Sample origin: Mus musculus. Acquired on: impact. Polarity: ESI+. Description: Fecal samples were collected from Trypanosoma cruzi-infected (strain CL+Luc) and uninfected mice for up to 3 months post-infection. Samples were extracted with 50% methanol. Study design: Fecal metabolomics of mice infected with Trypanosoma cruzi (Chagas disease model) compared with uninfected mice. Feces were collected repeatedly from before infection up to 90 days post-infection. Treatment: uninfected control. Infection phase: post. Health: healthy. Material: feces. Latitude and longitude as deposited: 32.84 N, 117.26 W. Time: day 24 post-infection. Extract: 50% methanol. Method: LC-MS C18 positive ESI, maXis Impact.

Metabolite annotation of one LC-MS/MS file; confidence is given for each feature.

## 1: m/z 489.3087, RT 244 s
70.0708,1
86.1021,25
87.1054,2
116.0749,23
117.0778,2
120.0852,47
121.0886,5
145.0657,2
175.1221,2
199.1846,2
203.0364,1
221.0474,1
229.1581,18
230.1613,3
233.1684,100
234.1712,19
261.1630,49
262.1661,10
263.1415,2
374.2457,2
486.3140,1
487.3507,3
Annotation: Likely formula C26H40N4O5 ([M+H]+, ion C26H41N4O5+). Estimated probability 1.00.
Annotated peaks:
233.1684 = C14H21N2O+

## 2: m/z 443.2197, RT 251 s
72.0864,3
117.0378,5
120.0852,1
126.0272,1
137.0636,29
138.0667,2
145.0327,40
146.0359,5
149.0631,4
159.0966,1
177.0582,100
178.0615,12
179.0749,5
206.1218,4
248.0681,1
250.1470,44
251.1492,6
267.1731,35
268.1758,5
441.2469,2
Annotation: The ion is C24H31N2O6+. Estimated probability 0.95.
Annotated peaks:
267.1731 = C14H23N2O3+
250.1470 = C14H20NO3+

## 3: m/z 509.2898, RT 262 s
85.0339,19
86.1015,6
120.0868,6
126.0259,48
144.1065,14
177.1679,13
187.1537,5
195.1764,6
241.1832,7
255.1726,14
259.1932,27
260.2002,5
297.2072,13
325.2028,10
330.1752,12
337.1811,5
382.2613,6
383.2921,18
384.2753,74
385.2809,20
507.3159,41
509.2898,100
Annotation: Likely formula C23H44N2O8S ([M+H]+, ion C23H45N2O8S+). Likely class: Fatty Acyls. Estimated probability 0.90.
Chance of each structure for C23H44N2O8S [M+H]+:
C[N+](C)(C)CC(CC(=O)[O-])OC(=O)CCCCCCCCCCCCC(=O)NCCS(=O)(=O)O (in silico), p=0.22
not listed, p=0.78
Annotated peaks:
509.2898 = precursor
384.2753 = C21H38NO5+
383.2921 = C21H39N2O4+
337.1811 = C14H29N2O5S+
330.1752 = C16H28NO4S+
325.2028 = C18H29O5+
297.2072 = C17H29O4+
259.1932 = C14H27O4+
255.1726 = C13H23N2O3+
241.1832 = C14H25O3+
195.1764 = C13H23O+
187.1537 = C11H23S+

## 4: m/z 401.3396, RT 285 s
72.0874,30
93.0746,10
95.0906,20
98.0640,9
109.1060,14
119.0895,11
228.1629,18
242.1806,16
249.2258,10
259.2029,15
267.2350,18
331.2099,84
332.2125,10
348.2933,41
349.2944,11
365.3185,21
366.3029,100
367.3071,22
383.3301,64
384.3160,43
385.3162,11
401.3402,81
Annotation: Likely formula C22H44N2O4 ([M+H]+, ion C22H45N2O4+). Estimated probability 0.93.
Annotated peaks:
401.3402 = precursor
384.3160 = C22H42NO4+
383.3301 = C22H43N2O3+
366.3029 = C22H40NO3+
365.3185 = C22H41N2O2+
348.2933 = C22H38NO2+
267.2350 = C17H31O2+
259.2029 = C13H27N2O3+
228.1629 = C12H22NO3+

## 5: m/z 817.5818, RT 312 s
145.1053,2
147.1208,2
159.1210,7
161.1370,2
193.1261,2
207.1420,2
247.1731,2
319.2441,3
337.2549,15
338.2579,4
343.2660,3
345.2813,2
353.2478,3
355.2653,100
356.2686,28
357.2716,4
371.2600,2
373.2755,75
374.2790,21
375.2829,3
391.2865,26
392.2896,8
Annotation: Tentative composition C48H81O10+. Estimated probability 0.72.
Chance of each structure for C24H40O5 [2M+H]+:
cholic acid, CC(CCC(=O)O)C1CCC2C3C(O)CC4CC(O)CCC4(C)C3CC(O)C12C, p=0.30
not listed, p=0.70
Annotated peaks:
391.2865 = C24H39O4+
373.2755 = C24H37O3+
355.2653 = C24H35O2+
337.2549 = C24H33O+

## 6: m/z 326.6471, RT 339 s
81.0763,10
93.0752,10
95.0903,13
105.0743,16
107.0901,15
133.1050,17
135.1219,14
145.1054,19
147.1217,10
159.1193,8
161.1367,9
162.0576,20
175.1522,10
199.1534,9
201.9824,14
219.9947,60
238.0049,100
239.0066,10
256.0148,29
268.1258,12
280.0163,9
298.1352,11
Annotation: Not annotated.

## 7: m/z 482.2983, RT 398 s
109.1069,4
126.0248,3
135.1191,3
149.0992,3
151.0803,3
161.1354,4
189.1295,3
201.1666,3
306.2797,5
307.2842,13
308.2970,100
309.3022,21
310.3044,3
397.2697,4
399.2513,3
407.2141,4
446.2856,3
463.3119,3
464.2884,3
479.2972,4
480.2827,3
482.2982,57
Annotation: Unknown.

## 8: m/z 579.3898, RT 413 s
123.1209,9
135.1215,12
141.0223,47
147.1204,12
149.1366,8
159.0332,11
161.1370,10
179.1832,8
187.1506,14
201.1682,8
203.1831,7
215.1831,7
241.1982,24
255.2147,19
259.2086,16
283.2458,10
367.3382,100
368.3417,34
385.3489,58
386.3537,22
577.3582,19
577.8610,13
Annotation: The ion is C33H55O8+. Estimated probability 0.99.
Annotated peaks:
385.3489 = C27H45O+
367.3382 = C27H43+
283.2458 = C21H31+
259.2086 = C18H27O+
255.2147 = C19H27+
241.1982 = C18H25+
187.1506 = C14H19+

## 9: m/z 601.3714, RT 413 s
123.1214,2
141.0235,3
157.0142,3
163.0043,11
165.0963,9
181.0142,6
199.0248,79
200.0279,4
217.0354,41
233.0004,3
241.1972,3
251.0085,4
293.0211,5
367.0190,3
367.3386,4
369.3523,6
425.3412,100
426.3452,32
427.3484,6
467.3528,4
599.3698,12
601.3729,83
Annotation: The ion is C33H54NaO8+. This ion alone may not settle the call. Estimated probability 0.97.
Annotated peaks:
425.3412 = C27H46NaO2+
217.0354 = C8H9O7+
199.0248 = C8H7O6+
181.0142 = C8H5O5+
